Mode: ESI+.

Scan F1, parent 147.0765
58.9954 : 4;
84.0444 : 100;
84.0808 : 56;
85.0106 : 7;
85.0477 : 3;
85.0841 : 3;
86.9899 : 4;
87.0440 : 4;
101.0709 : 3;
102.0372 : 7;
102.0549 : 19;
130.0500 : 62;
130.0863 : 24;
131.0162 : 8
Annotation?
Ion formula C5H11N2O3+; adduct and structure open. Class: Carboxylic acids and derivatives. May be an in-source fragment. (p = 1.00). Observed at 0.3 min.
Peaks: m/z 130.0500 C5H8NO3+ loss of NH3; m/z 102.0549 C4H8NO2+ loss of CH3NO; m/z 87.0440 C4H7O2+ loss of CH4N2O; m/z 84.0444 C4H6NO+ loss of CH5NO2

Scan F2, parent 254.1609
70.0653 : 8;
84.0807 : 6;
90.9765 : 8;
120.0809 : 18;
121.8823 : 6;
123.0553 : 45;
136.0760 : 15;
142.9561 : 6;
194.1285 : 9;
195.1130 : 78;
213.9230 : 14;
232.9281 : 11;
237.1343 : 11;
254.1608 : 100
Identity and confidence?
Tentative composition C11H20N5O2+. (p = 0.60). Observed at 0.4 min.
Structure candidates for C11H19N5O2 [M+H]+, most likely first: Verpacamide A, NC(N)=NCCCC1NC(=O)C2CCCN2C1=O (0.48); something else (0.52)
Peaks: m/z 254.1608 C11H20N5O2+ (precursor); m/z 237.1343 C11H17N4O2+ loss of NH3; m/z 195.1130 C10H15N2O2+ loss of CH5N3; m/z 194.1285 C10H16N3O+ loss of CH4N2O; m/z 136.0760 C8H10NO+ loss of C3H10N4O; m/z 123.0553 C6H7N2O+ loss of C5H13N3O; m/z 120.0809 C8H10N+ loss of C3H10N4O2; m/z 84.0807 C5H10N+ loss of C6H10N4O2; m/z 70.0653 C4H8N+ loss of C7H12N4O2

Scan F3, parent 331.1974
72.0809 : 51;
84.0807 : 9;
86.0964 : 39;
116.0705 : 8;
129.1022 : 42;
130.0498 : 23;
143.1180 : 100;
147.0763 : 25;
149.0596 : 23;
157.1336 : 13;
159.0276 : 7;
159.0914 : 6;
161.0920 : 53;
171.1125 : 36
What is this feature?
Likely formula C14H26N4O5 ([M+H]+, ion C14H27N4O5+). Class: Polypeptides. (p = 0.99). Observed at 0.4 min.
Peaks: m/z 171.1125 C8H15N2O2+ loss of C6H12N2O3; m/z 161.0920 C6H13N2O3+ loss of C8H14N2O2; m/z 159.0914 C10H11N2+ loss of C4H16N2O5; m/z 157.1336 C8H17N2O+ loss of C6H10N2O4; m/z 149.0596 C9H9O2+ loss of C5H18N4O3; m/z 147.0763 C5H11N2O3+ loss of C9H16N2O2; m/z 143.1180 C7H15N2O+ loss of C7H12N2O4; m/z 130.0498 C5H8NO3+; m/z 129.1022 C6H13N2O+; m/z 116.0705 C5H10NO2+; m/z 86.0964 C5H12N+; m/z 84.0807 C5H10N+; m/z 72.0809 C4H10N+

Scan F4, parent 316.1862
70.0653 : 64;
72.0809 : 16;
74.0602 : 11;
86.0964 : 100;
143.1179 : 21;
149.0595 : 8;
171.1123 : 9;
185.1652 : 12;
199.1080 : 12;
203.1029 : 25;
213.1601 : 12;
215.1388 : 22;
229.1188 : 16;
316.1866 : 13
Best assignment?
Likely formula C14H25N3O5 ([M+H]+, ion C14H26N3O5+). (p = 0.91). Observed at 0.5 min.
Peaks: m/z 316.1866 C14H26N3O5+ (precursor); m/z 229.1188 C10H17N2O4+ loss of C4H9NO; m/z 215.1388 C10H19N2O3+ loss of C4H7NO2; m/z 213.1601 C11H21N2O2+ loss of C3H5NO3; m/z 203.1029 C8H15N2O4+ loss of C6H11NO; m/z 199.1080 C9H15N2O3+ loss of C5H11NO2; m/z 185.1652 C10H21N2O+ loss of C4H5NO4; m/z 171.1123 C8H15N2O2+ loss of C6H11NO3; m/z 149.0595 C9H9O2+ loss of C5H17N3O3; m/z 143.1179 C7H15N2O+ loss of C7H11NO4; m/z 86.0964 C5H12N+; m/z 74.0602 C3H8NO+; m/z 72.0809 C4H10N+; m/z 70.0653 C4H8N+

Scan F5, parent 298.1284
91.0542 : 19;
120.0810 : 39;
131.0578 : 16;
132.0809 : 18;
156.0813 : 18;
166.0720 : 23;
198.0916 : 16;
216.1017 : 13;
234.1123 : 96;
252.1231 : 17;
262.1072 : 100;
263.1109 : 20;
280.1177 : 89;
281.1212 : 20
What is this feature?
Likely formula C14H19NO6 ([M+H]+, ion C14H20NO6+). (p = 0.95). Observed at 0.6 min.
Structure candidates for C14H19NO6 [M+H]+, most likely first: O=C(O)C(Cc1ccccc1)NCC1(O)OCC(O)C1O (0.24); O=C(O)C(Cc1ccccc1)NCC(=O)C(O)C(O)CO (0.19); something else (0.57)
Peaks: m/z 280.1177 C14H18NO5+ loss of H2O; m/z 262.1072 C14H16NO4+ loss of 2 H2O; m/z 252.1231 C13H18NO4+ loss of CH2O2; m/z 234.1123 C13H16NO3+ loss of CH2O2 + H2O; m/z 216.1017 C13H14NO2+ loss of CH6O4; m/z 198.0916 C13H12NO+ loss of CH8O5; m/z 166.0720 C5H12NO5+ loss of C9H8O; m/z 156.0813 C11H10N+ loss of C3H10O6; m/z 132.0809 C9H10N+ loss of C5H10O6; m/z 120.0810 C8H10N+ loss of C6H10O6; m/z 91.0542 C7H7+

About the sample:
Species: Mus sp.
Mass spectrometer: Q Exactive
Material: small intestine lumen contents
Title: Mice GI lumen contents
Repository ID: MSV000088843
